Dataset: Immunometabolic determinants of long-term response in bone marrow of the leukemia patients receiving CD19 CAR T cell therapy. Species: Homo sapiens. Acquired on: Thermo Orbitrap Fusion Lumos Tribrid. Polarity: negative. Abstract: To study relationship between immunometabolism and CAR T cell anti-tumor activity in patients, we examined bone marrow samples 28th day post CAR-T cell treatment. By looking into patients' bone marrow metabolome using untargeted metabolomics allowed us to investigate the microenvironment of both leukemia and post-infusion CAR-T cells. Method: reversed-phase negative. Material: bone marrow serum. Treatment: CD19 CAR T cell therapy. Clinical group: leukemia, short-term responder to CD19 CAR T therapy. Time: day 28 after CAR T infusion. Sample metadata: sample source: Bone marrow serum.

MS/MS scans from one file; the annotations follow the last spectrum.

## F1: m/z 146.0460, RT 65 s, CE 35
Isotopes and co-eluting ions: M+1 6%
41.0028 = 2
41.9981 = 5 (CNO-)
59.0134 = 27
74.0243 = 4 (C2H4NO2- glycinate)
84.0451 = 2
85.0292 = 1 (C4H5O2- (loss of CH3NO2))
101.9333 = 2
102.0555 = 100 (C4H8NO2- (loss of CO2))
128.0347 = 21 (C5H6NO3- (loss of H2O))
146.0452 = 9 (C5H8NO4- precursor)
## F2: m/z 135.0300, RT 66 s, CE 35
41.0028 = 2
43.0185 = 1
44.9977 = 7 (CHO2- (loss of C3H6O3))
55.0185 = 2
59.0134 = 19 (C2H3O2- (loss of C2H4O3))
71.0134 = 7 (C3H3O2- (loss of CH2O2 + H2O))
72.9927 = 3
75.0083 = 100 (C2H3O3- (loss of C2H4O2))
78.9586 = 10
89.0239 = 3
96.9691 = 7
97.9307 = 1
99.9252 = 62
135.0292 = 12 (C4H7O5- precursor)
## F3: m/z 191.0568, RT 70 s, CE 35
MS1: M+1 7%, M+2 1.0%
41.0028 = 9 (C2HO-)
43.0185 = 17 (C2H3O-)
44.9977 = 40 (CHO2-)
55.0185 = 2 (C3H3O-)
57.0341 = 9 (C3H5O-)
59.0134 = 30 (C2H3O2- acetate or sugar cross-ring ion)
65.0392 = 2
67.0185 = 7 (C4H3O-)
69.0341 = 5 (C4H5O-)
71.0134 = 12 (C3H3O2-)
73.0291 = 5 (C3H5O2-)
78.9587 = 1
81.0341 = 7 (C5H5O-)
83.0497 = 6 (C5H7O-)
85.0290 = 100 (C4H5O2-)
87.0082 = 18 (C3H3O3-)
93.0340 = 31 (C6H5O- (loss of CH6O5))
97.0289 = 2 (C5H5O2- (loss of C2H6O4))
99.0081 = 1
99.0446 = 2 (C5H7O2- (loss of C2H4O4))
109.0289 = 7 (C6H5O2- (loss of CH6O4))
111.0445 = 5 (C6H7O2- (loss of CH4O4))
127.0394 = 7 (C6H7O3- (loss of CH2O2 + H2O))
171.0286 = 1
173.0448 = 2 (C7H9O5- (loss of H2O))
191.0553 = 38 (C7H11O6- precursor)
## F4: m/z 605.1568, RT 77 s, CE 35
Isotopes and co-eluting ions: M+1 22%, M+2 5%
86.0243 = 3
88.0399 = 2
114.0554 = 8 (C5H8NO2-)
126.0166 = 6 (C3H5NNaO3-)
128.0323 = 3
149.0326 = 2
152.0322 = 1
154.0478 = 14 (C5H9NNaO3-)
165.0638 = 1
167.0431 = 1
171.0743 = 2
179.0794 = 3
207.0742 = 3
209.0534 = 2
211.0691 = 3
223.0691 = 6 (C8H12N2NaO4-)
225.0848 = 31 (C8H14N2NaO4-)
237.0484 = 3
255.0589 = 2
269.0743 = 9 (C9H14N2NaO6-)
291.0825 = 4
313.0642 = 100 (C10H14N2NaO8-)
## F5: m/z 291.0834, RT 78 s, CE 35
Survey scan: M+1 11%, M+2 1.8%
58.0056 = 4
59.0134 = 3 (C2H3O2- acetate or sugar cross-ring ion)
74.0243 = 2
75.0083 = 14 (C2H3O3-)
86.0242 = 9 (C3H4NO2-)
88.0398 = 100 (C3H6NO2-)
100.0398 = 2 (C4H6NO2-)
101.0476 = 2
114.0554 = 12 (C5H8NO2-)
129.0663 = 7 (C5H9N2O2-)
131.0819 = 4 (C5H11N2O2-)
132.0295 = 10 (C4H6NO4- from *N(CC(=O)O)CC(=O)O)
141.1024 = 1
143.0818 = 12 (C6H11N2O2-)
145.0975 = 11 (C6H13N2O2-)
157.0974 = 39 (C7H13N2O2-)
159.1131 = 71 (C7H15N2O2-)
171.0766 = 8 (C7H11N2O3-)
185.0922 = 6 (C8H13N2O3-)
187.0716 = 8 (C7H11N2O4-)
189.0871 = 4
201.0871 = 12 (C8H13N2O4- (loss of C2H2O4))
203.1026 = 7 (C8H15N2O4- (loss of C2O4))
215.0662 = 6 (C8H11N2O5- (loss of C2H4O3))
229.0818 = 2
247.0924 = 5 (C9H15N2O6- (loss of CO2))
273.0716 = 13 (C10H13N2O7- (loss of H2O))
291.0822 = 20 (C10H15N2O8- precursor)
## F6: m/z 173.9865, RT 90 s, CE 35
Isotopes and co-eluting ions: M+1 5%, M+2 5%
41.9981 = 2
58.0294 = 4 (C2H4NO-)
59.0134 = 2
66.0345 = 1
71.0134 = 1
83.9303 = 1
88.0398 = 7
94.0293 = 100 (C5H4NO- (loss of SO3))
99.9252 = 5
173.9858 = 3 (C5H4NO4S- precursor)
## F7: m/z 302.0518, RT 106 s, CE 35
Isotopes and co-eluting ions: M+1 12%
96.9597 = 1
101.9397 = 1
110.0242 = 100 (C5H4NO2-)
111.0080 = 3
128.0347 = 16 (C5H6NO3-)
176.8972 = 4
202.9313 = 1
216.8898 = 2
226.1696 = 1
240.0510 = 3
276.0385 = 1
## F8: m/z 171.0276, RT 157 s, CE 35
44.9977 = 8 (CHO2-)
57.0341 = 48 (C3H5O-)
82.9616 = 2
96.9406 = 5
98.9562 = 8
101.0239 = 1
103.0395 = 100 (C4H7O3- (loss of CHNaO2))
114.9511 = 24
126.8804 = 2
126.9511 = 1
142.9459 = 3
## F9: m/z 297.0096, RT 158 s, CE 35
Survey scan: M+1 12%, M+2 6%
87.0025 = 9
96.9405 = 11
101.9473 = 10
103.0395 = 100 (C4H7O3-)
114.9510 = 29
123.8576 = 10
136.9718 = 24 (C2HO7-)
150.9873 = 12 (C3H3O7-)
154.9826 = 24 (C2H3O8-)
162.0367 = 10
166.9821 = 61 (C3H3O8-)
177.0028 = 26 (C5H5O7-)
179.0185 = 18 (C5H7O7-)
182.9771 = 51 (C3H3O9-)
204.0262 = 9
209.0289 = 34 (C6H9O8- (loss of C2O4))
223.0084 = 26 (C6H7O9- (loss of C2H2O3))
253.0190 = 27 (C7H9O10- (loss of CO2))
## F10: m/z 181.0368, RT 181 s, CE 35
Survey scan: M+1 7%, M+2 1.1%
41.9981 = 17 (CNO-)
44.9977 = 100 (CHO2-)
49.0035 = 31
68.9954 = 5
69.0090 = 13 (C2HN2O-)
83.0246 = 9 (C3H3N2O- (loss of C3H2N2O2))
85.0471 = 2
90.9038 = 5
92.9194 = 24
92.9932 = 40
96.0199 = 6 (C3H2N3O- (loss of C3H3NO2))
112.9851 = 4
122.0227 = 3
136.9828 = 17
138.0301 = 20 (C5H4N3O2- (loss of HNCO))
181.0358 = 13 (C6H5N4O3- precursor)
## F11: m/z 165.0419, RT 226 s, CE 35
41.9981 = 100 (CNO-)
44.9977 = 22 (CHO2-)
65.9981 = 13 (C3NO- (loss of C3H5N3O))
67.0300 = 5 (C3H3N2- (loss of C3H2N2O2))
70.9067 = 5
78.9585 = 32
79.0171 = 16 (C3HN3-•)
85.8903 = 6
94.0405 = 26 (C4H4N3- (loss of C2HNO2))
96.9595 = 74
96.9690 = 18
108.9368 = 18
122.0353 = 58 (C5H4N3O- (loss of HNCO))
136.9317 = 22
150.0178 = 11
165.0409 = 46 (C6H5N4O2- precursor)
## F12: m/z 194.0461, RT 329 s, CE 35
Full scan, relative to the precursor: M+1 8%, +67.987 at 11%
41.9981 = 23 (CNO- cyanate)
44.9977 = 2
56.0139 = 4 (C2H2NO-)
74.0243 = 73 (C2H4NO2- glycinate)
93.0340 = 100 (C6H5O- from *c1ccc(O)cc1)
100.0034 = 60 (C3H2NO3- (loss of C6H6O))
120.0480 = 2
150.0555 = 4 (C8H8NO2- (loss of CO2))
167.0040 = 2
175.0674 = 2
## F13: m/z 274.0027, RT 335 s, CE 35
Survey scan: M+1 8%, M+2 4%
68.9953 = 3
90.0287 = 2
92.0265 = 3
93.0340 = 52 (C6H5O-)
94.0373 = 2
138.0231 = 2
150.0553 = 100 (C8H8NO2-)
179.8395 = 2
183.9232 = 2
194.0450 = 33 (C9H8NO4- (loss of SO3))
197.0360 = 2
230.7592 = 2
230.9449 = 2
257.0800 = 2
274.0014 = 6 (C9H8NO7S- precursor)
## F14: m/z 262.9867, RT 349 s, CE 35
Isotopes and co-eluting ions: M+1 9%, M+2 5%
54.9802 = 4
93.9021 = 5
104.9284 = 7
124.0159 = 81 (C6H4O3-•)
168.0057 = 100 (C7H4O5-•)
183.0291 = 53 (C8H7O5- (loss of SO3))
213.2012 = 5
250.8413 = 4
257.7851 = 5
## F15: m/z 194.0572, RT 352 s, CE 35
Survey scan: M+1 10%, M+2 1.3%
40.0188 = 8 (C2H2N-)
41.0029 = 4
41.0141 = 7
41.9981 = 29 (CNO-)
43.9628 = 3
57.0342 = 6 (C3H5O-)
59.0134 = 17 (C2H3O2-)
82.0293 = 85 (C4H4NO-)
83.0245 = 11 (C3H3N2O-)
84.8791 = 3
95.8729 = 3
96.0215 = 3
99.0446 = 10 (C5H7O2- (loss of C3HN3O))
109.0403 = 5 (C5H5N2O- (loss of C3H3NO2))
124.0397 = 100 (C6H6NO2- (loss of C2H2N2O))
125.0305 = 3
151.0507 = 8 (C7H7N2O2- (loss of HNCO))
152.0455 = 3
176.0462 = 3
181.9997 = 3
## F16: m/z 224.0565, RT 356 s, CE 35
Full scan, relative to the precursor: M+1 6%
61.9880 = 10
74.0243 = 28 (C2H4NO2-)
85.0941 = 12
89.9163 = 28
89.9192 = 10
91.0184 = 24
91.9118 = 24
93.0170 = 9
96.9595 = 17
100.0034 = 100 (C3H2NO3-)
108.0210 = 59 (C6H4O2-•)
111.1434 = 10
118.9583 = 11
123.0444 = 40 (C7H7O2-)
165.0019 = 10
167.0735 = 10
169.1908 = 10
## F17: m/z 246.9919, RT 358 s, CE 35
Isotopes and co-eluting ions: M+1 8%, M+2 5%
44.9978 = 3
51.0561 = 2
59.0135 = 3
79.9569 = 14
80.0265 = 2
96.9595 = 32 (HO4S-)
108.0211 = 69 (C6H4O2-•)
116.9280 = 6
121.1242 = 2
123.0445 = 64 (C7H7O2-)
152.0108 = 86 (C7H4O4-•)
158.9092 = 2
167.0342 = 100 (C8H7O4- (loss of SO3))
172.9225 = 4
190.9331 = 2
203.0013 = 2
246.9910 = 4 (C8H7O7S- precursor)
## F18: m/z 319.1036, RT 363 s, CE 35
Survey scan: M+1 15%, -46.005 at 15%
53.9584 = 18
59.0134 = 100 (C2H3O2-)
71.0134 = 81 (C3H3O2-)
72.9927 = 59 (C2HO3-)
73.0291 = 31 (C3H5O2-)
75.0084 = 35 (C2H3O3-)
81.1157 = 17
85.0290 = 69 (C4H5O2-)
87.0084 = 35 (C3H3O3-)
95.0134 = 24 (C5H3O2-)
103.0034 = 24 (C3H3O4-)
113.0238 = 94 (C5H5O3-)
132.9172 = 47
160.9119 = 26
233.8344 = 18
274.8329 = 20
281.7783 = 19
## F19: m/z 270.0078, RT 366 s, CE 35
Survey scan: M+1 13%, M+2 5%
79.9569 = 79
80.9647 = 18 (HO3S-)
128.0184 = 4
131.0370 = 39 (C8H5NO-•)
146.0604 = 100 (C9H8NO-)
226.0170 = 44 (C9H8NO4S- (loss of CO2))
243.1734 = 5
## F20: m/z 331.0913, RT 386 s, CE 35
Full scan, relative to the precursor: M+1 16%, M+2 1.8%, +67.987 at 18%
84.0450 = 2
101.0715 = 1
109.0401 = 5 (C5H5N2O-)
127.0506 = 26 (C5H7N2O2-)
128.0346 = 7 (C5H6NO3- from *C(CCC(N)=O)C(=O)O)
145.0611 = 100 (C5H9N2O3- from *NC(CCC(N)=O)C(=O)O)
263.1024 = 10 (C13H15N2O4- (loss of CHNaO2))
## F21: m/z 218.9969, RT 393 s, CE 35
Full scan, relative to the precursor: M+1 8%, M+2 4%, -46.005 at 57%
44.9978 = 2
59.0135 = 2
79.9569 = 44
80.9647 = 5 (HO3S-)
89.0239 = 3
94.9937 = 1
124.0159 = 100 (C6H4O3-•)
139.0393 = 61 (C7H7O3- (loss of SO3))
218.9959 = 5 (C7H7O6S- precursor)
## F22: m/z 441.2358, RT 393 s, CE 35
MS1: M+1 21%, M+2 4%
58.9480 = 2
62.0221 = 2
63.0593 = 2
70.0294 = 2
86.0507 = 2
87.0558 = 7 (C3H7N2O-)
95.0247 = 4
96.0086 = 12 (C4H2NO2-)
113.0350 = 37 (C4H5N2O2-)
114.0191 = 4 (C4H4NO3-)
114.0554 = 100 (C5H8NO2-)
131.0455 = 62 (C4H7N2O3-)
166.0866 = 5 (C9H12NO2-)
167.1100 = 2
174.9549 = 3
211.1444 = 3
213.1236 = 4
263.9888 = 2
282.2186 = 2
346.1081 = 2
355.6868 = 2
441.2343 = 10 (C20H33N4O7- precursor)

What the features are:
F1 (146.0460): [M-H]- of glutamic acid (C5H9NO4); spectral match. NC(CCC(=O)O)C(=O)O
F2 (135.0300): The ion is C4H7O5-. (p = 1.00)
F3 (191.0568): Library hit: Quinic acid; C7H12O6; [M-H]-; C1(O)(C(=O)O)CC(O)C(O)C(O)C1.
F4 (605.1568): The ion is C20H30N4NaO16-. This ion alone may not settle the call.
F5 (291.0834): [M-H]- of EDTA (C10H16N2O8); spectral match. O=C(O)CN(CCN(CC(=O)O)CC(=O)O)CC(=O)O
F6 (173.9865): C5H4NO4S-; most likely C5H5NO4S as [M-H]-. No structure assigned.
F7 (302.0518): C11H12NO9-; most likely C11H13NO9 as [M-H]-. No structure assigned. Class: Carboxylic acids and derivatives.
Candidates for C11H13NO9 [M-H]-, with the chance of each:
O=C(O)CCC(C(=O)O)N1C(=O)CC(O)(CC(=O)O)C1=O 12%
O=C(O)C=C(CC(=O)NC(CCC(=O)O)C(=O)O)C(=O)O (in silico) 11%
none of these 77%
F8 (171.0276): C5H8NaO5-; most likely C4H8O3 as [M-H+HCOONa]-. No structure assigned. This ion alone may not settle the call.
F9 (297.0096): Best formula C8H10O12 as [M-H]-; not identified further.
F10 (181.0368): C6H5N4O3-; most likely C6H6N4O3 as [M-H]-. No structure assigned.
Candidates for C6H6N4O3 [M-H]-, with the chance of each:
1-methyluric acid, Cn1c(=O)[nH]c2[nH]c(=O)[nH]c2c1=O 15%
9-Methyluric acid, Cn1c(=O)[nH]c2c(=O)[nH]c(=O)[nH]c21 6%
none of these 79%
F11 (165.0419): The ion is C6H5N4O2-.
F12 (194.0461): [M-H]-, C9H9NO4, O=C(O)CNC(=O)c1ccc(O)cc1, 4-Hydroxyhippuric acid [level 2]
F13 (274.0027): The ion is C9H8NO7S-. (p = 1.00)
F14 (262.9867): C8H7O8S-; most likely C8H8O8S as [M-H]-. No structure assigned. (p = 0.99).
Candidates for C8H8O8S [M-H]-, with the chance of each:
3-hydroxy-5-methoxy-4-(sulfooxy)benzoic acid, COc1cc(C(=O)O)cc(O)c1OS(=O)(=O)O 10%
Methylgallic O-sulfate, COc1c(O)cc(C(=O)O)cc1OS(=O)(=O)O 6%
4-hydroxy-3-methoxy-5-sulfooxybenzoic acid, COc1cc(C(=O)O)cc(OS(=O)(=O)O)c1O 3%
none of these 81%
F15 (194.0572): C8H8N3O3-; most likely C8H9N3O3 as [M-H]-. No structure assigned. (p = 0.91)
F16 (224.0565): The ion is C10H10NO5-.
F17 (246.9919): C8H7O7S-; most likely C8H8O7S as [M-H]-. No structure assigned.
Candidates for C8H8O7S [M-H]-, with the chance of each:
vanillic acid sulfateacid lactone, COc1cc(C(=O)O)ccc1OS(=O)(=O)O 19%
4-methoxy-3-(sulfooxy)benzoic acid, COc1ccc(C(=O)O)cc1OS(=O)(=O)O 16%
none of these 65%
F18 (319.1036): The ion is C13H19O9-.
F19 (270.0078): C10H8NO6S-; most likely C10H9NO6S as [M-H]-. No structure assigned. (p = 0.92).
Candidates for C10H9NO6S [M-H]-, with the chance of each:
O=C(O)Cc1c[nH]c2ccc(OS(=O)(=O)O)cc12 14%
none of these 86%
F20 (331.0913): Best structure, with high confidence: Phenylacetylglutamine, NC(=O)CCC(NC(=O)Cc1ccccc1)C(=O)O (C13H16N2O4, [M-H+HCOONa]-). This ion alone may not settle the call.
F21 (218.9969): The ion is C7H7O6S-.
F22 (441.2358): C20H33N4O7-; most likely C20H34N4O7 as [M-H]-. No structure assigned. (p = 0.99).
Candidates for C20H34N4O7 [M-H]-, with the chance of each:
CCC(C)C(NC(=O)C(N)CC(=O)O)C(=O)NC(C(=O)N1CCCC1C(=O)O)C(C)C (in silico) 5%
CC(C)CC(NC(=O)C(N)CC(=O)O)C(=O)NC(C(=O)N1CCCC1C(=O)O)C(C)C (in silico) 5%
none of these 90%
